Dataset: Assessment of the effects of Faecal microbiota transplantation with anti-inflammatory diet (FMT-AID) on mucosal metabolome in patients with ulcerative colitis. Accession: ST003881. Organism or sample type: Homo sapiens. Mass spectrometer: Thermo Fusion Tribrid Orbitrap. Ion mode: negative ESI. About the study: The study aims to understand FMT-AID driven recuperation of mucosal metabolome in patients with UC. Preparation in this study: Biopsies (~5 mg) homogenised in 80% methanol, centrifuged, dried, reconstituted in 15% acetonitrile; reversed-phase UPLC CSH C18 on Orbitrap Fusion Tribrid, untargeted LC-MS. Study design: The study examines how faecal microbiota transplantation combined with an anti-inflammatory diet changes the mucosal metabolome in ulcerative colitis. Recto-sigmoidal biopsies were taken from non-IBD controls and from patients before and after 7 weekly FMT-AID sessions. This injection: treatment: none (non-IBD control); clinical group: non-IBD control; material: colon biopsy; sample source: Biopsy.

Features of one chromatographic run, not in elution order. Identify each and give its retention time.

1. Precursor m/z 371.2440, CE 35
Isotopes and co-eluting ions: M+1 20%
61.9601=41
62.9974=41
89.8658=42
173.8342=45
283.0865=50
297.2433=168 "C18H33O3-"
315.2537=999 "C18H35O4-"
343.2502=62
Annotation: Ion C20H35O6-, likely [M-H]- of C20H36O6; structure open. tR 10.5 min.

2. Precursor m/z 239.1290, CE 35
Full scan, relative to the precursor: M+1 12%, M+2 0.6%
101.0606=139 "C5H9O2-"
109.0654=71 "C7H9O-"
111.0810=85 "C7H11O-"
138.0682=65
139.0397=228 "C7H7O3-"
154.0632=370 "C8H10O3-•"
167.1438=135 "C11H19O-"
179.1074=56 "C11H15O2-"
182.0580=40
195.1387=999 "C12H19O2-"
Annotation: Ion C13H19O4-, likely [M-H]- of C13H20O4; structure open. tR 9.6 min.
Structure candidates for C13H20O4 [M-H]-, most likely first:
CC(C)CC(=O)C1=C(O)C(CC(C)C)OC1=O, p=7%
CC(C)(C)C(=O)C1(O)OC(=O)C=C1C(C)(C)C (in silico), p=7%
other, p=86%

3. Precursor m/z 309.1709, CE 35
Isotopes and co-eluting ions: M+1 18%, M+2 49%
55.0186=38
99.0085=999 "C4H3O3-"
117.0190=57 "C4H5O4-"
137.0604=57 "C8H9O2-"
151.0397=95 "C8H7O3-"
152.0839=532 "C9H12O2-•"
190.0995=45
209.1544=759 "C13H21O2-"
265.1806=44 "C16H25O3-"
309.1708=208 "C17H25O5- precursor"
Annotation: Composition C17H25O5-; not identified further. tR 9.6 min.

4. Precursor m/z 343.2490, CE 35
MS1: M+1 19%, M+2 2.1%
62.0691=14
113.0967=26
121.9036=17
127.1121=18
297.2433=141 "C18H33O3-"
315.2539=999 "C18H35O4-"
343.2485=72 "C19H35O5- precursor"
Annotation: Composition C19H35O5-; not identified further. tR 10.2 min.

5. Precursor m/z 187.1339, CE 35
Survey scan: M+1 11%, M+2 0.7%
62.0656=37
113.1185=51
125.0969=70 "C8H13O-"
139.1124=60 "C9H15O-"
141.1282=999 "C9H17O-"
187.1336=573 "C10H19O3- precursor"
Annotation: Composition C10H19O3-; not identified further. Class: Fatty Acyls. tR 9.7 min.

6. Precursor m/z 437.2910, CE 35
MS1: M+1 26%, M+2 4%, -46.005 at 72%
78.9588=28
152.9954=48
241.2169=15
255.2326=11
269.2482=13
327.2686=13
345.2800=41 "C23H37O2-"
347.2952=13
391.2851=999 "C24H39O4-"
392.2890=38
Annotation: Composition C25H41O6-; not identified further. tR 10.7 min.

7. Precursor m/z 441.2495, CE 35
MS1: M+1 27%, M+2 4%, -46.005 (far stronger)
59.0135=999 "C2H3O2-"
87.0448=26
135.0660=131 "C5H11O4-"
177.0764=42 "C7H13O5-"
205.1593=20
277.1806=139 "C17H25O3-"
395.2436=563 "C22H35O6-"
396.2475=22
Annotation: Composition C23H37O8-; not identified further. tR 9.7 min.

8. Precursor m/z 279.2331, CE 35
57.0343=207 "C3H5O-"
59.0135=999 "C2H3O2-"
96.9598=212
113.0969=561 "C7H13O-"
135.1174=349 "C10H15-"
163.1489=296 "C12H19-"
179.1072=558 "C11H15O2-"
217.1961=346 "C16H25-"
261.1860=331
279.2328=927 "C18H31O2- precursor"
Annotation: Ion C18H31O2-, likely [M-H]- of C18H32O2; structure open. Class: Fatty Acyls. tR 10.1 min.

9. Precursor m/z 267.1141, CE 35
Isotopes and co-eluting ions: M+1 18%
79.9570=42
98.9555=44
209.0717=181 "C13H9N2O-"
223.0875=216 "C14H11N2O-"
223.1334=47
224.0953=88 "C14H12N2O-•"
224.1079=39 "C15H14NO-"
251.0823=67 "C15H11N2O2-"
252.0901=517 "C15H12N2O2-•"
267.1136=999 "C16H15N2O2- precursor"
Annotation: Ion C16H15N2O2-, likely [M-H]- of C16H16N2O2; structure open. tR 9.9 min.
Structure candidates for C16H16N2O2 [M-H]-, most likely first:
CC1=CC(C)=NC1=C1C(=O)C(c2[nH]c(C)cc2C)C1=O, p=24%
CC1=CC(C)N2C(=O)C3=C4C(C)=CC(C)N4C(=O)C3=C12, p=14%
C=C1C=C(C)c2cc3c(C)cc(O)nc3c(O)c2N1C, p=4%
other, p=58%

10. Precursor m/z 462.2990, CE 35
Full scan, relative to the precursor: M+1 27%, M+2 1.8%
78.9587=999 "O3P-"
122.0010=62 "C2H5NO3P-"
140.0115=251 "C2H7NO4P-"
152.9956=59 "C3H6O5P-"
196.0377=400 "C5H11NO5P-"
265.2534=90 "C18H33O-"
395.2433=21
396.2457=21
401.2479=21
462.2985=470 "C23H45NO6P- precursor"
Annotation: Ion C23H45NO6P-, likely [M-H]- of C23H46NO6P; structure open. Class: Glycerophospholipids. tR 9.7 min.

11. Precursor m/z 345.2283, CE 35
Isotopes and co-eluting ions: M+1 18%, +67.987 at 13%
55.0187=44 "C3H3O-"
69.0343=203 "C4H5O-"
87.0448=119 "C4H7O2-"
183.1748=25 "C12H23O-"
207.9515=22
227.1649=619 "C13H23O3-"
297.2069=68 "C17H29O4-"
299.2596=23
307.1887=22
345.2279=999 "C18H33O6- precursor"
Annotation: Ion C18H33O6-, likely [M-H]- of C18H34O6; structure open. tR 9.7 min.
Structure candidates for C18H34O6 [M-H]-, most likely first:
OCC1COC(CCCCCCCCC2OCC(CO)CO2)OC1, p=15%
other, p=85%

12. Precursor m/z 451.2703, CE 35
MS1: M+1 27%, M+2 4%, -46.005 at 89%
78.9588=532
140.0116=110 "C6H4O4-•"
167.0114=45
196.0379=113 "C9H8O5-•"
253.2538=40 "C17H33O-"
254.2573=67
283.2643=280 "C18H35O2-"
343.2636=34
405.2643=999 "C24H37O5-"
406.2672=44
Annotation: Composition C25H39O7-; not identified further. Class: Steroids and steroid derivatives. tR 9.7 min.

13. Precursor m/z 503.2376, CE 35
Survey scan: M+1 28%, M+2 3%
59.0136=230 "C2H3O2-"
102.0557=191 "C4H8NO2-"
195.0381=121 "C6H8N2NaO4-"
197.0540=340 "C6H10N2NaO4-"
239.0648=112 "C8H12N2NaO5-"
277.1809=599 "C17H25O3-"
299.1625=470 "C17H24NaO3-"
306.2525=79
435.2487=214 "C23H35N2O6-"
457.2313=999 "C23H34N2NaO6-"
Annotation: Composition C24H36N2NaO8-; not identified further. Class: Carboxylic acids and derivatives. Another ion of the same compound would help confirm this. tR 9.8 min.

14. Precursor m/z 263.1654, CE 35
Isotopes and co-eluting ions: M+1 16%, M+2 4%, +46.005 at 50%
78.9037=32
79.9571=36
96.9595=31
104.9286=48
160.0891=125 "C11H12O-•"
162.1044=88 "C11H14O-•"
205.1598=70 "C14H21O-"
219.1750=98 "C15H23O-"
235.1702=79 "C15H23O2-"
263.1651=999 "C16H23O3- precursor"
Annotation: Ion C16H23O3-, likely [M-H]- of C16H24O3; structure open. tR 9.7 min.
Structure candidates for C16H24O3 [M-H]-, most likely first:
2-(3,5-ditert-butyl-4-hydroxyphenyl)acetic acid, CC(C)(C)c1cc(CC(=O)O)cc(C(C)(C)C)c1O, p=18%
(3,5-ditert-butylphenyl)methyl hydrogen carbonate, CC(C)(C)c1cc(COC(=O)O)cc(C(C)(C)C)c1, p=3%
other, p=79%

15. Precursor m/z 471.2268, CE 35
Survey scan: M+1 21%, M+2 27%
59.0135=399 "C2H3O2-"
96.9599=269
141.1482=52
170.0214=54 "C4H9ClNO4-"
174.9424=51
205.1594=56 "C14H21O-"
277.1807=999 "C17H25O3-"
309.1475=61 "C14H26ClO5-"
435.2498=672 "C23H35N2O6-"
Annotation: Ion C23H36ClN2O6-, likely [M+Cl]- of C23H36N2O6; structure open. tR 9.8 min.
Structure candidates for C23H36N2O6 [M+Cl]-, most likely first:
CC(C)(C)c1cc(CCC(=O)OCCNC(=O)C(=O)NCCO)cc(C(C)(C)C)c1O (in silico), p=21%
other, p=79%

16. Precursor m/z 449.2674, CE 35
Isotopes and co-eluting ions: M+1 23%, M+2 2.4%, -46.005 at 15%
74.0245=28
78.9587=121 "O3P-"
110.9850=83 "CH4O4P-"
167.0110=106 "C4H8O5P-"
185.0220=36
281.2484=999 "C18H33O2-"
282.2518=23
284.8545=12
319.2910=13
449.2671=160 "C22H42O7P- precursor"
Annotation: Composition C22H42O7P-; not identified further. Class: Glycerophospholipids. tR 10.2 min.

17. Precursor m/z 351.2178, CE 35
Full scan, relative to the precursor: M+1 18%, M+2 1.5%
59.0135=999 "C2H3O2-"
96.9598=13
205.1599=12
277.1806=133 "C17H25O3-"
351.2174=230 "C20H31O5- precursor"
Annotation: Composition C20H31O5-; not identified further. tR 9.8 min.

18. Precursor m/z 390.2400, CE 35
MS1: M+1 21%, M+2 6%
100.0765=30 "C5H10NO-"
152.9951=11
175.0146=140
232.0856=22 "C12H12N2O3-•"
248.1041=61 "C12H14N3O3-"
255.2326=74
289.1549=13 "C16H21N2O3-"
305.1747=48 "C18H25O4-"
372.2290=85 "C21H30N3O3-"
390.2395=999 "C21H32N3O4- precursor"
Annotation: Ion C21H32N3O4-, likely [M-H]- of C21H33N3O4; structure open. tR 9.9 min.
Structure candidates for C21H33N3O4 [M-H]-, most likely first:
CC(C)(C)C(=O)Nc1cc(NC(=O)C(C)(C)C)c(O)c(NC(=O)C(C)(C)C)c1 (in silico), p=14%
CC(C)(C)NC(=O)c1cc(NC(=O)C(C)(C)C)c(O)c(NC(=O)C(C)(C)C)c1, p=6%
CC(C)(C)NC(=O)c1cc(NC(=O)C(C)(C)C)cc(NC(=O)C(C)(C)C)c1O, p=3%
other, p=77%

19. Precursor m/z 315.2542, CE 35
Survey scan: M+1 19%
59.0136=84 "C2H3O2-"
71.0499=119 "C4H7O-"
96.9598=96
97.8580=72
269.2122=535 "C16H29O3-"
283.1007=86
315.2536=999 "C18H35O4- precursor"
Annotation: Composition C18H35O4-; not identified further. Class: Fatty Acyls. May be an in-source fragment. tR 10.3 min.

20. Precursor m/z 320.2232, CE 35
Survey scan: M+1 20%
58.0295=64 "C2H4NO-"
82.0297=57 "C4H4NO-"
100.0401=999 "C4H6NO2-"
102.0066=41
102.0557=505 "C4H8NO2-"
135.1576=36
174.9559=42
220.0284=38
242.1656=40
320.2229=859 "C19H30NO3- precursor"
Annotation: Ion C19H30NO3-, likely [M-H]- of C19H31NO3; structure open. tR 9.7 min.
Structure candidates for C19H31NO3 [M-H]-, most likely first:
CC(C)(C)c1cc(CCC(=O)NCCO)cc(C(C)(C)C)c1O, p=49%
other, p=51%

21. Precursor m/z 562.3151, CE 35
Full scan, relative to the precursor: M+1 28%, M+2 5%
78.9587=60 "O3P-"
152.9955=26
168.0427=28
224.0690=107 "C7H15NO5P-"
242.0798=27
277.2171=999 "C18H29O2-"
278.2205=17
502.2935=552 "C25H45NO7P-"
503.2971=14
Annotation: [M+HCOO]- of LPC 18:3, C26H48NO7P (rule-based lipid annotation). tR 10.6 min.

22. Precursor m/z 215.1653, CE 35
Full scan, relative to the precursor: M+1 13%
59.0136=999 "C2H3O2-"
141.1285=130 "C9H17O-"
152.8853=99
215.1651=117 "C12H23O3- precursor"
Annotation: Composition C12H23O3-; not identified further. tR 10.1 min.

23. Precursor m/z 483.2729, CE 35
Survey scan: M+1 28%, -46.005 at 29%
78.9588=104 "O3P-"
149.9843=47
149.9932=43
152.9955=295 "C3H6O5P-"
227.0324=46 "C6H12O7P-"
255.2328=999 "C16H31O2-"
283.2636=43
284.2678=72
285.2701=83
483.2733=333 "C22H44O9P- precursor"
Annotation: lysophosphatidylglycerol; LPG 16:0; C22H45O9P; [M-H]-. Branching and the place of the chain on the backbone are not determined. tR 10.2 min.

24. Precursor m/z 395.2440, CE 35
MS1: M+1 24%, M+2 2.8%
59.0135=999 "C2H3O2-"
69.0343=18
87.0448=45 "C4H7O2-"
135.0659=130 "C5H11O4-"
147.0659=15
177.0765=50 "C7H13O5-"
205.1595=27
277.1807=146 "C17H25O3-"
283.2640=12
395.2435=438 "C22H35O6- precursor"
Annotation: Composition C22H35O6-; not identified further. tR 9.7 min.
